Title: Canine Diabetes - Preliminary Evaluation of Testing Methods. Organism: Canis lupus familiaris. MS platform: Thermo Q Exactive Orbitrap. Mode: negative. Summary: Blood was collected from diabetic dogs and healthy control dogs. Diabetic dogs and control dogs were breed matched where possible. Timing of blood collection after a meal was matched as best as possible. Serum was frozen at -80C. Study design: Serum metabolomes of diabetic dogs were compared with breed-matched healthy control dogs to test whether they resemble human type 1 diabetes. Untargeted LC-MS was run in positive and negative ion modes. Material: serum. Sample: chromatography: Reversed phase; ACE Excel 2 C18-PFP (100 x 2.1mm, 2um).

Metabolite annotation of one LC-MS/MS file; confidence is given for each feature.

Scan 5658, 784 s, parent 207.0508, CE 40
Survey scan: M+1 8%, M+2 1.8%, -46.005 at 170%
Dominant (above 40% of base peak) at m/z 59.0131 [C2H3O2-] 73.0288 [C3H5O2-] 161.0461 [C6H9O5- (loss of CH2O2)].
Intermediate (10-40%) at m/z 71.0134 [C3H3O2-] 85.0291 [C4H5O2-] 127.8705.
Minor (below 10%) at m/z 131.0552.
Interpretation: Ion formula C7H11O7-; adduct and structure open. (p = 1.00)

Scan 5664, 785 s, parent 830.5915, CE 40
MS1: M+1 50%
Dominant (above 40% of base peak) at m/z 279.2329 [C18H31O2-].
Intermediate (10-40%) at m/z 78.9585 [O3P-] 283.2649 [C18H35O2-] 770.5723 [C43H81NO8P- (loss of C2H4O2)].
Interpretation: [M+HCOO]- of PC 18:0_18:2, C44H84NO8P (rule-based lipid annotation).

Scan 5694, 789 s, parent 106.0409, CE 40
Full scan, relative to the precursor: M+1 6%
Dominant (above 40% of base peak) at m/z 106.0409 [C5H4N3- precursor].
Intermediate (10-40%) at m/z 64.0187 [C4H2N- (loss of CH2N2)] 65.0139 [C3HN2- (loss of C2H3N)].
Minor (below 10%) at m/z 83.0717.
Interpretation: Likely formula C5H5N3 ([M-H]-, ion C5H4N3-). (p = 0.92).
Candidates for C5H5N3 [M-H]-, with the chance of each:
10% 5H-imidazo[1,2-b]pyrazole, c1cn2[nH]ccc2n1
90% other

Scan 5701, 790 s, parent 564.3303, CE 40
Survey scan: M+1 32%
Dominant (above 40% of base peak) at m/z 279.2339 [C18H31O2-].
Intermediate (10-40%) at m/z 78.9586 [O3P-] 504.3100 [C25H47NO7P- (loss of C2H4O2)].
Minor (below 10%) at m/z 92.0842 152.9954 [C3H6O5P-] 168.0432 [C4H11NO4P-] 224.0687 [C7H15NO5P-].
Interpretation: LPC 18:2, C26H50NO7P, [M+HCOO]-; lysophosphatidylcholine by its class-specific fragments.

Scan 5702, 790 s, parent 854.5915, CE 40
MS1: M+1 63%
Dominant (above 40% of base peak) at m/z 78.9588 [O3P-] 92.0860 283.2642 [C18H35O2-] 303.2320 [C20H31O2-] 794.5746.
Intermediate (10-40%) at m/z 183.8486 274.8162.
Minor (below 10%) at m/z 283.3167 580.5364.
Interpretation: PC 18:0_20:4, C46H84NO8P, [M+HCOO]-; phosphatidylcholine by its class-specific fragments.

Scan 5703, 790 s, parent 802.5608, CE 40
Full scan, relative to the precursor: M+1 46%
Dominant (above 40% of base peak) at m/z 255.2331 [C16H31O2-] 279.2333 [C18H31O2-].
Intermediate (10-40%) at m/z 92.0816 92.0870 742.5392 [C41H77NO8P- (loss of C2H4O2)].
Minor (below 10%) at m/z 78.9589 [O3P-] 224.2121 315.7952 723.1478.
Interpretation: Fragments are those of a phosphatidylcholine. Mass fits PC 16:0_18:2, C42H80NO8P, as [M+HCOO]-.

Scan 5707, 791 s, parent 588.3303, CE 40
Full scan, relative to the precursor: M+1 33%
Dominant (above 40% of base peak) at m/z 78.9586 [O3P-] 303.2320 528.3127.
Intermediate (10-40%) at m/z 92.0849 94.0518 [C2H8NO3-] 236.8569 350.1176 378.3139 [C20H45NO3P-] 381.7785 438.1377 462.7383 572.4078.
Interpretation: lysophosphatidylcholine; LPC 20:4; C28H50NO7P; [M+HCOO]-.

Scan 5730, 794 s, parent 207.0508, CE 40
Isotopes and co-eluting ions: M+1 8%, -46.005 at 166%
Dominant (above 40% of base peak) at m/z 59.0132 [C2H3O2-] 73.0288 [C3H5O2-] 161.0459 [C6H9O5- (loss of CH2O2)].
Intermediate (10-40%) at m/z 85.0294 [C4H5O2-].
Minor (below 10%) at m/z 99.9262 131.0355 [C5H7O4- (loss of C2H4O3)].
Interpretation: Ion formula C7H11O7-; adduct and structure open. (p = 1.00)

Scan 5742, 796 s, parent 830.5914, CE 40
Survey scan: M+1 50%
Dominant (above 40% of base peak) at m/z 279.2337 [C18H31O2-] 283.2650 [C18H35O2-].
Intermediate (10-40%) at m/z 78.9586 [O3P-] 770.5762.
Minor (below 10%) at m/z 92.0857 168.0431 [C4H11NO4P-].
Interpretation: Likely formula C44H84NO8P ([M+HCOO]-, ion C45H85NO10P-). Class: Glycerophospholipids. (p = 1.00)

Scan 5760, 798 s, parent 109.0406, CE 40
Dominant (above 40% of base peak) at m/z 67.0295 [C3H3N2- (loss of C2H2O)] 92.0842 109.0411 [C5H5N2O- precursor].
Intermediate (10-40%) at m/z 58.0293 82.0295 [C4H4NO- (loss of HCN)].
Minor (below 10%) at m/z 82.9227.
Interpretation: Likely formula C5H6N2O ([M-H]-, ion C5H5N2O-). (p = 0.97).
Candidates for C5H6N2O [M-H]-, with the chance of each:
43% N-[(Z)-2-cyanoethenyl]acetamide, CC(=O)NC=CC#N
8% N-(1-cyanoethenyl)acetamide, C=C(C#N)NC(C)=O
49% other

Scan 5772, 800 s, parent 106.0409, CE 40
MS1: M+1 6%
Dominant (above 40% of base peak) at m/z 106.0409 [C5H4N3- precursor].
Intermediate (10-40%) at m/z 64.0186 [C4H2N- (loss of CH2N2)] 65.0139 [C3HN2- (loss of C2H3N)].
Minor (below 10%) at m/z 92.0834.
Interpretation: Likely formula C5H5N3 ([M-H]-, ion C5H4N3-). (p = 0.98).
Candidates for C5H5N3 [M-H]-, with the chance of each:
6% 2-(1-aminoethylidene)propanedinitrile, CC(N)=C(C#N)C#N
5% CC(CC#N)=NC#N (in silico)
89% other

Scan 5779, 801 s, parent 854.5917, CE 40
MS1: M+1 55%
Dominant (above 40% of base peak) at m/z 92.0865 283.2653 [C18H35O2-] 303.2331 [C20H31O2-] 794.5741.
Intermediate (10-40%) at m/z 78.9586 [O3P-] 92.0800.
Minor (below 10%) at m/z 202.8372 224.0684 [C7H15NO5P-] 274.9886 350.3473 382.8907 574.4180 781.2395.
Interpretation: Lipid: PC 18:0_20:4 (C46H84NO8P, [M+HCOO]-).

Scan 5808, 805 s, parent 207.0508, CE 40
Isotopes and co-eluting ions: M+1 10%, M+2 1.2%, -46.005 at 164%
Dominant (above 40% of base peak) at m/z 59.0131 [C2H3O2-] 73.0288 [C3H5O2-] 161.0453 [C6H9O5- (loss of CH2O2)].
Intermediate (10-40%) at m/z 71.0135 [C3H3O2-] 85.0291 [C4H5O2-] 127.8699.
Minor (below 10%) at m/z 76.9011.
Interpretation: Ion formula C7H11O7-; adduct and structure open. (p = 1.00)

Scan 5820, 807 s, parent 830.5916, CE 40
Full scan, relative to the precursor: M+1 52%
Dominant (above 40% of base peak) at m/z 279.2340 [C18H31O2-].
Intermediate (10-40%) at m/z 78.9584 [O3P-] 92.0868 283.2654 770.5685 [C43H81NO8P- (loss of C2H4O2)].
Minor (below 10%) at m/z 92.0803.
Interpretation: [M+HCOO]- of PC 18:0_18:2, C44H84NO8P (rule-based lipid annotation).

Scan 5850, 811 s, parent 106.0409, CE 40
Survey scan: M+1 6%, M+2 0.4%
Dominant (above 40% of base peak) at m/z 106.0409 [C5H4N3- precursor].
Intermediate (10-40%) at m/z 65.0139 [C3HN2- (loss of C2H3N)].
Minor (below 10%) at m/z 64.0187 [C4H2N- (loss of CH2N2)] 92.0845.
Interpretation: Likely formula C5H5N3 ([M-H]-, ion C5H4N3-). (p = 0.98).
Candidates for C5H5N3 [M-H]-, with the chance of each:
6% 2-(1-aminoethylidene)propanedinitrile, CC(N)=C(C#N)C#N
5% CC(CC#N)=NC#N (in silico)
89% other

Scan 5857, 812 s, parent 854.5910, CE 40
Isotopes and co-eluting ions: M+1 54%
Dominant (above 40% of base peak) at m/z 78.9584 [O3P-] 283.2652 [C18H35O2-] 303.2328 [C20H31O2-] 794.5727 [C45H81NO8P- (loss of C2H4O2)].
Intermediate (10-40%) at m/z 92.0857.
Minor (below 10%) at m/z 69.9359 104.9892 224.0694 [C7H15NO5P-] 255.2330 [C16H31O2-] 257.7538 508.3407 [C25H51NO7P-].
Interpretation: Lipid: PC 18:0_20:4 (C46H84NO8P, [M+HCOO]-).

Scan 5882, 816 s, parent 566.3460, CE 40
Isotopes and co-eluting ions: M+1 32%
Dominant (above 40% of base peak) at m/z 281.2497.
Intermediate (10-40%) at m/z 92.0839 506.3252 [C25H49NO7P- (loss of C2H4O2)].
Minor (below 10%) at m/z 78.9584 [O3P-].
Interpretation: Lipid: LPC 18:1 (C26H52NO7P, [M+HCOO]-).

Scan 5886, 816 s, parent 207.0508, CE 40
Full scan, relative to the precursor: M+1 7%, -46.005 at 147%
Dominant (above 40% of base peak) at m/z 59.0132 [C2H3O2-] 73.0288 [C3H5O2-] 161.0454 [C6H9O5- (loss of CH2O2)].
Intermediate (10-40%) at m/z 71.0135 [C3H3O2-] 85.0291 [C4H5O2-].
Minor (below 10%) at m/z 94.0009 104.1364.
Interpretation: Ion formula C7H11O7-; adduct and structure open. (p = 1.00)

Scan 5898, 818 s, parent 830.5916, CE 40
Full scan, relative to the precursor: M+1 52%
Dominant (above 40% of base peak) at m/z 279.2341.
Intermediate (10-40%) at m/z 78.9585 [O3P-] 92.0812 283.2651 [C18H35O2-] 770.5688 [C43H81NO8P- (loss of C2H4O2)].
Minor (below 10%) at m/z 92.0878.
Interpretation: PC 18:0_18:2, C44H84NO8P, [M+HCOO]-; phosphatidylcholine by its class-specific fragments.

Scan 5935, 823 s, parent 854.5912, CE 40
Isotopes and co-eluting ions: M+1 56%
Dominant (above 40% of base peak) at m/z 78.9585 [O3P-] 283.2650 [C18H35O2-] 303.2336 [C20H31O2-] 794.5742.
Intermediate (10-40%) at m/z 259.2440 [C19H31-].
Minor (below 10%) at m/z 92.0834 92.0873 147.9005 168.0433 [C4H11NO4P-] 202.1510 255.2328 [C16H31O2-] 331.2618 575.3640 688.8070.
Interpretation: phosphatidylcholine; PC 18:0_20:4; C46H84NO8P; [M+HCOO]-.

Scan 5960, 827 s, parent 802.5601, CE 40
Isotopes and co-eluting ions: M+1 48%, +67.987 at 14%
Dominant (above 40% of base peak) at m/z 255.2330 [C16H31O2-] 279.2334 [C18H31O2-].
Intermediate (10-40%) at m/z 92.0822 742.5383 [C41H77NO8P- (loss of C2H4O2)].
Minor (below 10%) at m/z 78.9585 [O3P-] 97.1331 114.9196 462.2965 628.0584.
Interpretation: Level 3: PC 16:0_18:2 | C42H80NO8P | [M+HCOO]-.

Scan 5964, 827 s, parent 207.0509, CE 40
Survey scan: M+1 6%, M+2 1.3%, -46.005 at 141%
Dominant (above 40% of base peak) at m/z 59.0132 [C2H3O2-] 73.0288 [C3H5O2-] 161.0457 [C6H9O5- (loss of CH2O2)].
Intermediate (10-40%) at m/z 71.0134 [C3H3O2-] 85.0294 [C4H5O2-] 89.0242 [C3H5O3-] 99.9258.
Minor (below 10%) at m/z 131.0355 [C5H7O4- (loss of C2H4O3)].
Interpretation: Ion formula C7H11O7-; adduct and structure open. (p = 1.00)

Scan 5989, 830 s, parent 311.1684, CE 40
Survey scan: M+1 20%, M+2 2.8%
Dominant (above 40% of base peak) at m/z 183.0123 [C8H7O3S-] 311.1689 [C17H27O3S- precursor].
Intermediate (10-40%) at m/z 184.0209 [C8H8O3S-•].
Minor (below 10%) at m/z 92.0849.
Interpretation: Likely formula C17H28O3S ([M-H]-, ion C17H27O3S-). (p = 0.99).
Candidates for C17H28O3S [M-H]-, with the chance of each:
13% 4-undecan-3-ylbenzenesulfonic acid, CCCCCCCCC(CC)c1ccc(S(=O)(=O)O)cc1
11% 4-undecan-6-ylbenzenesulfonic acid, CCCCCC(CCCCC)c1ccc(S(=O)(=O)O)cc1
7% C11-LAS, CCCCCCC(CCCC)c1ccc(S(=O)(=O)O)cc1
7% 4-undecan-2-ylbenzenesulfonic acid, CCCCCCCCCC(C)c1ccc(S(=O)(=O)O)cc1
62% other

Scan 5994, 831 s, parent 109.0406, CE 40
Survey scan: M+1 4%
Dominant (above 40% of base peak) at m/z 67.0295 [C3H3N2- (loss of C2H2O)] 92.0819.
Intermediate (10-40%) at m/z 82.0298 [C4H4NO- (loss of HCN)] 92.0882 109.0408 [C5H5N2O- precursor].
Minor (below 10%) at m/z 58.0297 64.9454 65.0141 [C3HN2- (loss of C2H4O)] 65.9980 [C3NO- (loss of C2H5N)] 68.0137 [C3H2NO- (loss of C2H3N)].
Interpretation: Likely formula C5H6N2O ([M-H]-, ion C5H5N2O-). (p = 0.98).
Candidates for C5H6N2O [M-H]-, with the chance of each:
43% N-[(Z)-2-cyanoethenyl]acetamide, CC(=O)NC=CC#N
8% N-(1-cyanoethenyl)acetamide, C=C(C#N)NC(C)=O
49% other

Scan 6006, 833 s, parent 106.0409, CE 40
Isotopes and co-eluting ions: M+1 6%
Dominant (above 40% of base peak) at m/z 106.0409 [C5H4N3- precursor].
Intermediate (10-40%) at m/z 65.0138 [C3HN2- (loss of C2H3N)].
Minor (below 10%) at m/z 64.0187 [C4H2N- (loss of CH2N2)] 79.0297 [C4H3N2- (loss of HCN)] 79.9909 92.0828.
Interpretation: Likely formula C5H5N3 ([M-H]-, ion C5H4N3-). (p = 0.98).
Candidates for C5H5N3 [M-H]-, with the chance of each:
6% 2-(1-aminoethylidene)propanedinitrile, CC(N)=C(C#N)C#N
5% CC(CC#N)=NC#N (in silico)
89% other

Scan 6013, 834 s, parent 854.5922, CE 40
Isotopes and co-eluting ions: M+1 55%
Dominant (above 40% of base peak) at m/z 78.9586 [O3P-] 283.2647 [C18H35O2-] 303.2333 [C20H31O2-] 794.5761.
Minor (below 10%) at m/z 92.0867 168.0431 [C4H11NO4P-] 224.0694 [C7H15NO5P-] 255.2330 [C16H31O2-] 331.2667 772.6813.
Interpretation: Lipid PC 38:4 (C46H84NO8P, [M+HCOO]-); chains and positions are not fixed. (p = 0.97)

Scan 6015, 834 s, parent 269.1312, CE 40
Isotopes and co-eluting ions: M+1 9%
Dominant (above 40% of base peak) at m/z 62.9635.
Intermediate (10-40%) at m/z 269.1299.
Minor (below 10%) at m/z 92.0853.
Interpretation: Ion formula C14H22O3P-; adduct and structure open. Class: Benzene and substituted derivatives. (p = 0.97).
Candidates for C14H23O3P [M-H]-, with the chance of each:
9% (2,4-ditert-butylphenyl) dihydrogen phosphite, CC(C)(C)c1ccc(OP(O)O)c(C(C)(C)C)c1
7% (3,5-ditert-butylphenyl) dihydrogen phosphite, CC(C)(C)c1cc(OP(O)O)cc(C(C)(C)C)c1
4% (2,6-ditert-butylphenyl) dihydrogen phosphite, CC(C)(C)c1cccc(C(C)(C)C)c1OP(O)O
80% other

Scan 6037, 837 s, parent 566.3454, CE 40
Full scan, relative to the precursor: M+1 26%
Dominant (above 40% of base peak) at m/z 92.0842 281.2493 [C18H33O2-].
Intermediate (10-40%) at m/z 78.9585 [O3P-] 506.3251 [C25H49NO7P- (loss of C2H4O2)].
Minor (below 10%) at m/z 70.9072 169.1278 193.2145 212.9674 233.7398 248.0943 293.2410.
Interpretation: Lipid: LPC 18:1 (C26H52NO7P, [M+HCOO]-).

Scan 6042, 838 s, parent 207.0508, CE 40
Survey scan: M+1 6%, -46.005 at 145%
Dominant (above 40% of base peak) at m/z 59.0130 [C2H3O2-] 73.0290 [C3H5O2-] 161.0456 [C6H9O5- (loss of CH2O2)].
Intermediate (10-40%) at m/z 85.0291 [C4H5O2-].
Minor (below 10%) at m/z 54.9797 71.0131 [C3H3O2-] 107.0359 [C3H7O4-].
Interpretation: Ion formula C7H11O7-; adduct and structure open. (p = 1.00)

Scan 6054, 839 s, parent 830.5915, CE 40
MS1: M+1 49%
Dominant (above 40% of base peak) at m/z 279.2340 [C18H31O2-] 283.2653 [C18H35O2-].
Intermediate (10-40%) at m/z 78.9585 [O3P-] 770.5681.
Minor (below 10%) at m/z 168.0434 [C4H11NO4P-] 281.2496 [C18H33O2-].
Interpretation: Level 3: PC 18:0_18:2 | C44H84NO8P | [M+HCOO]-.
